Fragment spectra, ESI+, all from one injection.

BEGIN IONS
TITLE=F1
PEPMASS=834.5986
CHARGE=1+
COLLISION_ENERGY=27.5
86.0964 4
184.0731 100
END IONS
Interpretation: [M+H]+ of PC 40:6, C48H84NO8P. Estimated probability 0.98. Retention 17.0 min.

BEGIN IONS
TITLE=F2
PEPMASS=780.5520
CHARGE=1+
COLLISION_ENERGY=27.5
81.0698 4
86.0963 33 C5H12N+
95.0856 5 C7H11+
146.9816 100 C2H5NaO4P+
184.0731 22
465.2371 5 C23H39NaO6P+
575.5027 21
597.4845 58
721.4755 10 C39H71NaO8P+ (loss of C3H9N)
780.5477 5 precursor
END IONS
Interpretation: C42H80NNaO8P+; most likely C42H80NO8P as [M+Na]+. No structure assigned. Likely class: Glycerophospholipids. Estimated probability 0.99. Retention 17.2 min.

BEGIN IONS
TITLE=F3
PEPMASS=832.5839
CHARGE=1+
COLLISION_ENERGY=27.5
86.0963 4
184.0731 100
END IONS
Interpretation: C48H83NO8P+; most likely C48H82NO8P as [M+H]+. No structure assigned. Likely class: Glycerophospholipids. Estimated probability 0.99. Retention 17.0 min.

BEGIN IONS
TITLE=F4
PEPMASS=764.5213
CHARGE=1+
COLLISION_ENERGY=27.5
57.0702 23 C4H9+
67.0544 17 C5H7+
71.0856 22 C5H11+
81.0699 23 C6H9+
85.1011 17 C6H13+
91.0542 17 C7H7+
93.0698 18 C7H9+
95.0854 28 C7H11+
109.1011 18 C8H13+
623.5027 100 C41H67O4+
END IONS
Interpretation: Fragments are those of a phosphatidylethanolamine. Mass fits PE 38:6, C43H74NO8P, as [M+H]+. Retention 17.1 min.

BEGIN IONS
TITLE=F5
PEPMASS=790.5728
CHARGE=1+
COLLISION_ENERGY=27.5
86.0964 4 C5H12N+
184.0732 100
649.5176 6
END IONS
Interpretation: Level 3: PC O-38:7 | C46H80NO7P | [M+H]+. Retention 17.1 min.

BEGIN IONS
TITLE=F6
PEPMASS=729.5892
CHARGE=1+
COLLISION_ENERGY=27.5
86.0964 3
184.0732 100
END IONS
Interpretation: [M+H]+ of SM 36:2;O2, C41H81N2O6P. Estimated probability 0.97. Retention 17.0 min.

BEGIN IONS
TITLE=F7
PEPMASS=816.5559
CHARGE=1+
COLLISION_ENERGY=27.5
86.0964 5 C5H12N+
184.0731 100
END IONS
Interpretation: Tentative composition C47H79NO8P+. Retention 17.0 min.

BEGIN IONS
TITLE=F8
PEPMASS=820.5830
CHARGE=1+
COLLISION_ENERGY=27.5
86.0963 5 C5H12N+
184.0731 100
END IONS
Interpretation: C47H83NO8P+; most likely C47H82NO8P as [M+H]+. No structure assigned. Likely class: Glycerophospholipids. Estimated probability 0.96. Retention 17.1 min.

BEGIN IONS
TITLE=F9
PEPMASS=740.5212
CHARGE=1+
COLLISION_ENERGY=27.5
57.0702 24 C4H9+
71.0856 21 C5H11+
81.0698 24 C6H9+
85.1012 16 C6H13+
95.0855 32 C7H11+
109.1011 18 C8H13+
184.0732 69
203.1792 16 C15H23+
313.2732 100 C19H37O3+
599.5020 67 C39H67O4+
END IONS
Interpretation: Ion formula C41H75NO8P+; adduct and structure open. Likely class: Glycerophospholipids. Estimated probability 1.00. Retention 17.1 min.

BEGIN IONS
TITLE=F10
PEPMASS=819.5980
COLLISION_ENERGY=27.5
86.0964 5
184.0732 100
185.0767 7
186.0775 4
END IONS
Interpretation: No confident match or formula. Retention 17.0 min.

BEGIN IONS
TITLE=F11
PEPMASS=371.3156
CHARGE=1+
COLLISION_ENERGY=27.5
57.0702 18 C4H9+ from *CCCC
71.0856 26 C5H11+
83.0491 3
101.0596 32 C5H9O2+
111.0439 36 C6H7O2+
129.0544 100 C6H9O3+
147.0650 96 C6H11O4+
END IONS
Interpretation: C22H42O4, seen as [M+H]+. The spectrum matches Di(2-ethylhexyl) adipate, CCCCC(CC)COC(=O)CCCCC(=O)OCC(CC)CCCC (MSI level 2). Belongs to Lipids and lipid-like molecules / Fatty Acyls. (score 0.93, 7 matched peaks). Retention 17.1 min.

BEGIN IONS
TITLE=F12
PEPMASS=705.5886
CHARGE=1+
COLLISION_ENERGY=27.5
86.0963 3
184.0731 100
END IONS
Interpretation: Ion formula C39H82N2O6P+; adduct and structure open. Likely class: Sphingolipids. Estimated probability 1.00. Retention 17.1 min.

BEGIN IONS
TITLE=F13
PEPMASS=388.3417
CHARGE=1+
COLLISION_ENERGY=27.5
57.0703 13 C4H9+
71.0856 20 C5H11+
101.0597 16 C5H9O2+
111.0440 20 C6H7O2+
129.0545 86 C6H9O3+
147.0650 100 C6H11O4+
END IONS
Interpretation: Ion formula C22H46NO4+; adduct and structure open. Likely class: Fatty Acyls. Estimated probability 1.00. Retention 17.0 min.

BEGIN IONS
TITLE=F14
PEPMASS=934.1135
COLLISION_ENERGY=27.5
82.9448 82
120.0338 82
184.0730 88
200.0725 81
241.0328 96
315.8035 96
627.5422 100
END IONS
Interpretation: Unknown. Retention 17.0 min.

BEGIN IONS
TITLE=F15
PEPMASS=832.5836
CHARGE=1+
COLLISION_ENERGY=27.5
86.0964 5 C5H12N+
184.0732 100
END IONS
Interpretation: C48H83NO8P+; most likely C48H82NO8P as [M+H]+. No structure assigned. Likely class: Glycerophospholipids. Estimated probability 0.99. Retention 17.2 min.

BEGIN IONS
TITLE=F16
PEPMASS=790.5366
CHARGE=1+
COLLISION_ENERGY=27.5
86.0963 4 C5H12N+
184.0731 100
649.5181 4 C43H69O4+
END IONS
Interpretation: Tentative composition C45H77NO8P+. Retention 17.1 min.

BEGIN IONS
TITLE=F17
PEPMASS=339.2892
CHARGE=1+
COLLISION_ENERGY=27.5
57.0703 19 C4H9+
69.0700 42 C5H9+
71.0856 18 C5H11+
81.0699 30 C6H9+
83.0854 42 C6H11+
95.0855 31 C7H11+
97.1012 38 C7H13+
109.1012 27 C8H13+
121.1011 18 C9H13+
339.2894 100 precursor
END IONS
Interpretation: Ion formula C21H39O3+; adduct and structure open. Likely class: Glycerolipids. May be an in-source fragment. Estimated probability 1.00. Retention 17.0 min.

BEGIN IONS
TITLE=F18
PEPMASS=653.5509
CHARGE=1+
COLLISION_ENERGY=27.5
57.0702 69 C4H9+
67.0544 50 C5H7+
71.0857 85 C5H11+
81.0699 76 C6H9+
85.1011 62 C6H13+
93.0699 54 C7H9+
95.0855 100 C7H11+
109.1014 50 C8H13+
131.0853 51 C10H11+
653.5475 58 precursor
END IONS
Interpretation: Ion formula C43H73O4+; adduct and structure open. Likely class: Glycerolipids. Estimated probability 0.91. Retention 17.1 min.

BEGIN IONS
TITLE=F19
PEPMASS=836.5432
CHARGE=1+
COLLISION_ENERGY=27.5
57.0702 6 C4H9+
71.0856 7 C5H11+
81.0698 7 C6H9+
85.1011 5 C6H13+
91.0541 6 C7H7+
95.0855 9 C7H11+
184.0731 100
185.0767 19
186.0775 6
651.5336 21
END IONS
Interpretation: C46H79NO10P+; most likely C46H78NO10P as [M+H]+. No structure assigned. Likely class: Glycerophospholipids. Estimated probability 0.97. Retention 17.1 min.

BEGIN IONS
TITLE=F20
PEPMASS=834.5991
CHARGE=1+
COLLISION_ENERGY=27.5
86.0963 4 C5H12N+
184.0731 100
END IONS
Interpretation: PC 40:6, C48H84NO8P, [M+H]+; phosphatidylcholine by its class-specific fragments. Retention 17.1 min.

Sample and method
MS platform: Thermo Q Exactive Orbitrap
Study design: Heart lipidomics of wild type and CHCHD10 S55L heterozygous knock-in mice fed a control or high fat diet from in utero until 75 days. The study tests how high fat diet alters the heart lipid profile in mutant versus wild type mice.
Run type: pooled QC
Method: positive mode
This injection: treatment: High Fat Diet; sample source: Heart; chromatography: Reversed phase; Imtakt Cadenza CD-C18 (150 x 2.1mm, 3um)
Project: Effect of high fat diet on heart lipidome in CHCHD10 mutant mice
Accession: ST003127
